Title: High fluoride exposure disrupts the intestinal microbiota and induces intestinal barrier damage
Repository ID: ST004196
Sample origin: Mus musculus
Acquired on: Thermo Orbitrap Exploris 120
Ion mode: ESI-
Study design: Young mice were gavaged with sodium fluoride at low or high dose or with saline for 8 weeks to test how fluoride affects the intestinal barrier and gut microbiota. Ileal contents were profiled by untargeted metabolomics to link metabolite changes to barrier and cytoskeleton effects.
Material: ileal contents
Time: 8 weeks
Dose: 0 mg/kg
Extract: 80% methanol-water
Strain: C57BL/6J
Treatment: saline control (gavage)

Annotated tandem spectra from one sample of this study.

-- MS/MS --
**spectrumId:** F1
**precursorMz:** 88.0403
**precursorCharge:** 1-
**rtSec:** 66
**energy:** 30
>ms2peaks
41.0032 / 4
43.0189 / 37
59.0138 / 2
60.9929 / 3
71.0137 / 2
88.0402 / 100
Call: The ion is C3H6NO2-. Possibly formed in the source. Estimated probability 1.00.
Peak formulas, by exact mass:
- 41.0032 C2HO- (loss of CH5NO)
- 43.0189 C2H3O- (loss of CH3NO)
- 59.0138 C2H3O2- (loss of CH3N)
- 71.0137 C3H3O2- (loss of NH3)
- 88.0402 precursor

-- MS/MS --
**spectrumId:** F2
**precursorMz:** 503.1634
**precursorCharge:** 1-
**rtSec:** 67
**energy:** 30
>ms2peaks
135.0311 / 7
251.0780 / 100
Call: The ion is C20H23N8O8-. Estimated probability 0.98.
Peak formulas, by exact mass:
- 135.0311 C5H3N4O-
- 251.0780 C10H11N4O4-

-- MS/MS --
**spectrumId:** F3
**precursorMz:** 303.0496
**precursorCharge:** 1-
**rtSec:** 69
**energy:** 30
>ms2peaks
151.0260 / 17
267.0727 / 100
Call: Ion C10H12ClN4O5-, likely [M+Cl]- of C10H12N4O5; structure open. Estimated probability 0.99.
Peak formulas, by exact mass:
- 151.0260 C5H3N4O2- (loss of C5H9ClO3)
- 267.0727 C10H11N4O5- (loss of HCl)
Structure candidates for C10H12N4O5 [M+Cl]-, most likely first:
- O=c1[nH]c(=O)c2ncn(C3CC(O)C(CO)O3)c2[nH]1: 0.18
- O=c1[nH]c(=O)n(C2CC(O)C(CO)O2)c2nc[nH]c12: 0.09
- xanthosine, O=c1nc(O)c2c(ncn2C2CC(O)C(CO)O2)[nH]1: 0.06
- O=c1c2ncn(C3CC(O)C(CO)O3)c2ncn1O: 0.04
- O=c1[nH]c2ncn(C3CC(O)C(CO)O3)c(=O)c2[nH]1: 0.04
- none of these: 0.59

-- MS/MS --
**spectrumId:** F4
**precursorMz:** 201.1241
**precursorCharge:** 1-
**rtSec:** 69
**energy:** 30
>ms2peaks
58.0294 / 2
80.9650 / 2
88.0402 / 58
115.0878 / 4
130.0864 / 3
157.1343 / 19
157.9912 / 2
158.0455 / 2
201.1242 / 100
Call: Ion C9H17N2O3-, likely [M-H]- of C9H18N2O3; structure open. Estimated probability 0.98.
Peak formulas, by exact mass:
- 88.0402 C3H6NO2- (loss of C6H11NO)
- 115.0878 C5H11N2O- (loss of C4H6O2)
- 130.0864 C6H12NO2- (loss of C3H5NO)
- 157.1343 C8H17N2O- (loss of CO2)
- 201.1242 precursor

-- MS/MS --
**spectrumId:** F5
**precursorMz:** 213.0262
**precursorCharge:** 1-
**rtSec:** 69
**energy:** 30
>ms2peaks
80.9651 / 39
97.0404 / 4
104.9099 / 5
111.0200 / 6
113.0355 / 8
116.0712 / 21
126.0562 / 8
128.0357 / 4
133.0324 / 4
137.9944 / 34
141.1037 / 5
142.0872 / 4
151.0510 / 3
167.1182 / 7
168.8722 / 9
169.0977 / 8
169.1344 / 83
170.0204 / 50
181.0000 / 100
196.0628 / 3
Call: The ion is C6H5N4O5-. This ion alone may not settle the call. Estimated probability 0.97.
Peak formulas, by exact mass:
- 111.0200 C4H3N2O2- (loss of C2H2N2O3)
- 113.0355 C4H5N2O2- (loss of C2N2O3)
- 137.9944 C4N3O3- (loss of C2H5NO2)
- 170.0204 C5H4N3O4- (loss of HNCO)

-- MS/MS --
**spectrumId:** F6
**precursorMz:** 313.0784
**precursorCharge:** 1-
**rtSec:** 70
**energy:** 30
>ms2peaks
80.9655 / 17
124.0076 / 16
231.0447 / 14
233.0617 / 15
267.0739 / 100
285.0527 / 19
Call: The ion is C11H13N4O7-. This ion alone may not settle the call. Estimated probability 0.97.
Peak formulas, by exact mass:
- 267.0739 C10H11N4O5- (loss of CH2O2)

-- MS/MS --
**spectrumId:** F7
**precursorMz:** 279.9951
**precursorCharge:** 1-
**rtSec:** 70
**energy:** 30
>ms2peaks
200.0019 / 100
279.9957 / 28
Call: Ion C8H10NO6S2-, likely [M-H]- of C8H11NO6S2; structure open. Class: Benzene and substituted derivatives. Estimated probability 0.99.
Peak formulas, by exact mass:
- 200.0019 C7H6NO4S- (loss of CH4O2S)
- 279.9957 precursor

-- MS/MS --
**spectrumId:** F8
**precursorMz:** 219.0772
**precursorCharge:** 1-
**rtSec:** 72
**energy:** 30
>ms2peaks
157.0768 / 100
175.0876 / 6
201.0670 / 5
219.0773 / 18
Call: Ion C11H11N2O3-, likely [M-H]- of C11H12N2O3; structure open. Estimated probability 0.99.
Peak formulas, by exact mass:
- 157.0768 C10H9N2- (loss of CH2O3)
- 175.0876 C10H11N2O- (loss of CO2)
- 201.0670 C11H9N2O2- (loss of H2O)
- 219.0773 precursor
Structure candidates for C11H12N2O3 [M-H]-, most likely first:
- O=C(O)C1CC2(O)c3ccccc3NC2N1: 0.30
- Oxindolylalanine, NC(CC1C(=O)Nc2ccccc21)C(=O)O: 0.20
- O=C(O)C1CC2c3ccccc3NOC2N1: 0.06
- none of these: 0.44

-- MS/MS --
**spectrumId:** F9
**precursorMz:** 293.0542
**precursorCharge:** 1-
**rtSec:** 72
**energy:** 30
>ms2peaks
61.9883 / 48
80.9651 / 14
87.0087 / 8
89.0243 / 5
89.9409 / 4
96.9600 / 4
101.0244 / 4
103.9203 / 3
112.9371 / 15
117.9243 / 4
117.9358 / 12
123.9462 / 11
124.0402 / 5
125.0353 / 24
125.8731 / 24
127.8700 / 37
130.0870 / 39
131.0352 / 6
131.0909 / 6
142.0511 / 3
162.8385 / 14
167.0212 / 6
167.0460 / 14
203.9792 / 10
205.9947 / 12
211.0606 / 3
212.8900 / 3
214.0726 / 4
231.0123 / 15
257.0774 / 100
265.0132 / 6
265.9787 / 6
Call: The ion is C10H14ClN2O6-. Estimated probability 1.00.
Peak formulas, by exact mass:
- 87.0087 C3H3O3-
- 89.0243 C3H5O3-
- 124.0402 C6H6NO2- (loss of C4H8ClNO4)
- 125.0353 C5H5N2O2- (loss of C5H9ClO4)
- 130.0870 C6H12NO2- (loss of C4H2ClNO4)
- 131.0352 C5H7O4- (loss of C5H7ClN2O2)
- 167.0460 C7H7N2O3- (loss of C3H7ClO3)
- 214.0726 C9H12NO5- (loss of CH2ClNO)
- 257.0774 C10H13N2O6- (loss of HCl)

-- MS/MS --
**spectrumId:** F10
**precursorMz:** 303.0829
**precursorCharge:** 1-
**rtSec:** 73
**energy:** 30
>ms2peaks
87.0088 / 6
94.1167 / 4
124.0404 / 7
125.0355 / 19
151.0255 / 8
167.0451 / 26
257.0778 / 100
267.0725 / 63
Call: The ion is C11H15N2O8-. Class: Pyrimidine nucleosides. Estimated probability 0.99.
Peak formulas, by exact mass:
- 87.0088 C3H3O3-
- 124.0404 C6H6NO2- (loss of C5H9NO6)
- 125.0355 C5H5N2O2- (loss of C6H10O6)
- 151.0255 C4H7O6- (loss of C7H8N2O2)
- 167.0451 C7H7N2O3- (loss of C4H8O5)
- 257.0778 C10H13N2O6- (loss of CH2O2)

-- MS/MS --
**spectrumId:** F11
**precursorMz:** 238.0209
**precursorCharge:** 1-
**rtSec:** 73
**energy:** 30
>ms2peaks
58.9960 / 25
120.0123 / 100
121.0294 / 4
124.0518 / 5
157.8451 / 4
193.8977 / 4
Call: Ion C7H12NO4S2-, likely [M-H]- of C7H13NO4S2; structure open. Estimated probability 0.97.
Peak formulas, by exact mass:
- 58.9960 C2H3S- (loss of C5H9NO4S)
- 120.0123 C3H6NO2S- (loss of C4H6O2S)
- 121.0294 C7H5O2- (loss of H7NO2S2)
Structure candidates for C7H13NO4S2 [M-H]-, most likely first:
- CSC(CC(=O)O)SCC(N)C(=O)O (in silico): 0.13
- NC(CSCSCCC(=O)O)C(=O)O (in silico): 0.06
- COC(=O)CCSSCC(N)C(=O)O (in silico): 0.03
- none of these: 0.78

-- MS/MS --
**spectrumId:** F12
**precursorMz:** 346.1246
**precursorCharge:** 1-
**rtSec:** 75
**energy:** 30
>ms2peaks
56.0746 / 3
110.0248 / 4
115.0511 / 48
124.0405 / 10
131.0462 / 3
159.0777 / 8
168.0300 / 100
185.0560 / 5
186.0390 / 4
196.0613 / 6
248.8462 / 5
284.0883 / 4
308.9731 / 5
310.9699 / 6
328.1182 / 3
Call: Ion C13H20N3O8-, likely [M-H]- of C13H21N3O8; structure open. Estimated probability 0.98.
Peak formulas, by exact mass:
- 115.0511 C4H7N2O2-
- 124.0405 C6H6NO2-
- 159.0777 C6H11N2O3- (loss of C7H9NO5)
- 168.0300 C7H6NO4- (loss of C6H14N2O4)
- 185.0560 C7H9N2O4- (loss of C6H11NO4)
- 196.0613 C9H10NO4- (loss of C4H10N2O4)
Structure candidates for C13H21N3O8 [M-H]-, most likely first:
- CC(=O)NC(C(=O)NC(CC(=O)O)C(=O)NC(C)C(=O)O)C(C)O (in silico): 0.20
- none of these: 0.80

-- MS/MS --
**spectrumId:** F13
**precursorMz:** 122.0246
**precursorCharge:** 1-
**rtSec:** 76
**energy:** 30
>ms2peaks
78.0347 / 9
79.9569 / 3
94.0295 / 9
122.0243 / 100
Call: Ion C6H4NO2-, likely [M-H]- of C6H5NO2; structure open. Estimated probability 0.98.
Peak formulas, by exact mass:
- 78.0347 C5H4N- (loss of CO2)
- 94.0295 C5H4NO- (loss of CO)
- 122.0243 precursor
Structure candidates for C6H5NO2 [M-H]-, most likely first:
- Isonicotinic acid, O=C(O)c1ccncc1: 0.30
- nicotinic acid, O=C(O)c1cccnc1: 0.09
- 4H-furo[3,2-b]pyrrol-3-ol, Oc1coc2cc[nH]c12: 0.06
- none of these: 0.55

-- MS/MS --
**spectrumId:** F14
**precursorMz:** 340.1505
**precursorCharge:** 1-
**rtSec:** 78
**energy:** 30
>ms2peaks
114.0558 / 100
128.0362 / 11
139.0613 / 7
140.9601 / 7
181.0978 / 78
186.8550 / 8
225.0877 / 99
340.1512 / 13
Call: The ion is C15H22N3O6-. Estimated probability 1.00.
Peak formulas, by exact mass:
- 114.0558 C5H8NO2-
- 139.0613 C4H11O5-
- 181.0978 C9H13N2O2- (loss of C6H9NO4)
- 225.0877 C10H13N2O4- (loss of C5H9NO2)
- 340.1512 precursor

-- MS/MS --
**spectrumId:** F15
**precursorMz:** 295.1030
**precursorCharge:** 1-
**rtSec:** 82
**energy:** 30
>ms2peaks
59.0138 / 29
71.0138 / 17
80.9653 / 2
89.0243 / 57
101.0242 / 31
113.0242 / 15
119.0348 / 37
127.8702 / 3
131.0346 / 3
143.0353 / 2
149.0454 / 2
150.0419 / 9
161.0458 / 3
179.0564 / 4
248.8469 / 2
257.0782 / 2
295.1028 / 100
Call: Ion C11H19O9-, likely [M-H]- of C11H20O9; structure open. Estimated probability 0.96.
Peak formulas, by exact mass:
- 59.0138 C2H3O2-
- 71.0138 C3H3O2-
- 89.0243 C3H5O3-
- 101.0242 C4H5O3- (loss of C7H14O6)
- 113.0242 C5H5O3- (loss of C6H14O6)
- 119.0348 C4H7O4- (loss of C7H12O5)
- 131.0346 C5H7O4- (loss of C6H12O5)
- 149.0454 C5H9O5- (loss of C6H10O4)
- 161.0458 C6H9O5- (loss of C5H10O4)
- 179.0564 C6H11O6- (loss of C5H8O3)
- 295.1028 precursor

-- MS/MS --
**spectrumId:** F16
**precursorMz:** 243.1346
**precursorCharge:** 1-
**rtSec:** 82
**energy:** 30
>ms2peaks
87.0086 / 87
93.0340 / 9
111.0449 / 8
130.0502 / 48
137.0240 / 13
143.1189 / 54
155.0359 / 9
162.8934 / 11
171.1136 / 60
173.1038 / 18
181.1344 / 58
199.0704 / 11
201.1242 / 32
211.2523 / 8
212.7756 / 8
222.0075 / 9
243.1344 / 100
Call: Ion C11H19N2O4-, likely [M-H]- of C11H20N2O4; structure open. Estimated probability 0.95.
Peak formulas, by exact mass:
- 87.0086 C3H3O3- (loss of C8H16N2O)
- 93.0340 C6H5O- (loss of C5H14N2O3)
- 111.0449 C6H7O2- (loss of C5H12N2O2)
- 130.0502 C5H8NO3- (loss of C6H11NO)
- 143.1189 C7H15N2O- (loss of C4H4O3)
- 171.1136 C8H15N2O2- (loss of C3H4O2)
- 181.1344 C10H17N2O- (loss of CH2O3)
- 201.1242 C9H17N2O3- (loss of C2H2O)
- 243.1344 precursor
Structure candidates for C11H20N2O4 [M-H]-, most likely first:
- CC(C)CC(N)C(=O)N1CC(O)CC1C(=O)O: 0.30
- isoleucyl-hydroxyproline, CCC(C)C(N)C(=O)N1CC(O)CC1C(=O)O: 0.24
- none of these: 0.46

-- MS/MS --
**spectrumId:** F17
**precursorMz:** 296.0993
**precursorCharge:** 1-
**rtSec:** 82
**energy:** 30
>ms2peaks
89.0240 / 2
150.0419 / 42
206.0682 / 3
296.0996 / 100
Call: Ion C11H14N5O5-, likely [M-H]- of C11H15N5O5; structure open. Estimated probability 0.92.
Peak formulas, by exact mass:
- 89.0240 C3H5O3-
- 150.0419 C5H4N5O- (loss of C6H10O4)
- 206.0682 C8H8N5O2- (loss of C3H6O3)
- 296.0996 precursor
Structure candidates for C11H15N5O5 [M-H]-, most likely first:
- 2-O-Methylguanosine, COC1C(O)C(CO)OC1n1cnc2c(=O)[nH]c(N)nc21: 0.30
- COC1OC(n2cnc3c(=O)[nH]c(N)nc32)C(O)C1OC: 0.06
- Nc1nc2c(ncn2C2OC(CO)C(CO)C2O)c(=O)[nH]1: 0.05
- CC1(O)C(CO)OC(n2cnc3c(=O)[nH]c(N)nc32)C1O: 0.04
- CC(O)C1OC(n2cnc3c(=O)[nH]c(N)nc32)C(O)C1O: 0.03
- none of these: 0.52

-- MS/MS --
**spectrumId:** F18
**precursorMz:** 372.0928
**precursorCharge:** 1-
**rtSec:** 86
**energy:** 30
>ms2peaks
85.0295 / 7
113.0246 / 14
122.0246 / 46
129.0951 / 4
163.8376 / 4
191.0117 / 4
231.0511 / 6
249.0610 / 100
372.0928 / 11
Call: The ion is C15H18NO10-. Estimated probability 1.00.
Peak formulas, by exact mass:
- 85.0295 C4H5O2-
- 113.0246 C5H5O3-
- 122.0246 C6H4NO2-
- 231.0511 C9H11O7- (loss of C6H7NO3)
- 249.0610 C9H13O8- (loss of C6H5NO2)
- 372.0928 precursor
